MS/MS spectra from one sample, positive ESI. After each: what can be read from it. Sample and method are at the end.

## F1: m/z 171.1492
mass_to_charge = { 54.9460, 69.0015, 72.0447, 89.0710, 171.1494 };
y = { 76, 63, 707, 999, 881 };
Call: C9H19N2O+; most likely C9H18N2O as [M+H]+. No structure assigned. Confidence 0.96. RT 11.0 min.
Ranked candidates for C9H18N2O [M+H]+: 3-Cyclohexyl-1,1-dimethylurea, CN(C)C(=O)NC1CCCCC1 (0.46) | 1,1-dimethyl-3-(1-methylcyclopentyl)urea, CN(C)C(=O)NC1(C)CCCC1 (0.03) | none of these (0.51)
Annotated peaks: m/z 72.0447 C3H6NO+ loss of C6H13N | m/z 89.0710 C3H9N2O+ loss of C6H10 | m/z 171.1494 precursor

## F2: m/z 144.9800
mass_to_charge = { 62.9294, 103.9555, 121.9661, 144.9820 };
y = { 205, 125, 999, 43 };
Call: Unassigned. RT 11.4 min.

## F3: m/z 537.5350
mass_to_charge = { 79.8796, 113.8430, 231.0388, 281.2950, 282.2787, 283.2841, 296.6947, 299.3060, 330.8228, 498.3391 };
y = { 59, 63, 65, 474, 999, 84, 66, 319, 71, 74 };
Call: C34H69N2O2+; most likely C34H68N2O2 as [M+H]+. No structure assigned. Likely class: Fatty Acyls. Confidence 0.98. RT 11.6 min.
Ranked candidates for C34H68N2O2 [M+H]+: N-[2-(hexadecanoylamino)ethyl]hexadecanamide, CCCCCCCCCCCCCCCC(=O)NCCNC(=O)CCCCCCCCCCCCCCC (0.57) | none of these (0.43)
Annotated peaks: m/z 281.2950 C18H37N2+ | m/z 282.2787 C18H36NO+ | m/z 299.3060 C18H39N2O+

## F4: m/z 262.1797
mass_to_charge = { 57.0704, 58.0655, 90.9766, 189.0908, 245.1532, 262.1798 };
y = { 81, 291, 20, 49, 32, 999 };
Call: The ion is C16H24NO2+. Confidence 1.00. RT 11.8 min.
Annotated peaks: m/z 57.0704 C4H9+ | m/z 58.0655 C3H8N+ | m/z 189.0908 C12H13O2+ loss of C4H11N | m/z 245.1532 C16H21O2+ loss of NH3 | m/z 262.1798 precursor

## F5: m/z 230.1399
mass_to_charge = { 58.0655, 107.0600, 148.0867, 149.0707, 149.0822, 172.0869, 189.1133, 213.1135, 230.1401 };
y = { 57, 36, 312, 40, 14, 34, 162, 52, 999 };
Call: The ion is C12H16N5+. Likely class: Diazines. Confidence 1.00. RT 11.8 min.
Annotated peaks: m/z 58.0655 C3H8N+ | m/z 107.0600 C6H7N2+ | m/z 148.0867 C8H10N3+ loss of C4H6N2 | m/z 149.0822 C7H9N4+ loss of C5H7N | m/z 172.0869 C10H10N3+ loss of C2H6N2 | m/z 189.1133 C10H13N4+ loss of C2H3N | m/z 213.1135 C12H13N4+ loss of NH3 | m/z 230.1401 precursor

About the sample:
Organism: Mus musculus
Acquired on: Q Exactive
Sample metadata: material: uterine cervix; method: C18 reverse phase, positive ESI, Q Exactive; sex: female; extract: methanol-water (1:1)
Project: ABX 3D Mouse Plates 17-21
Accession: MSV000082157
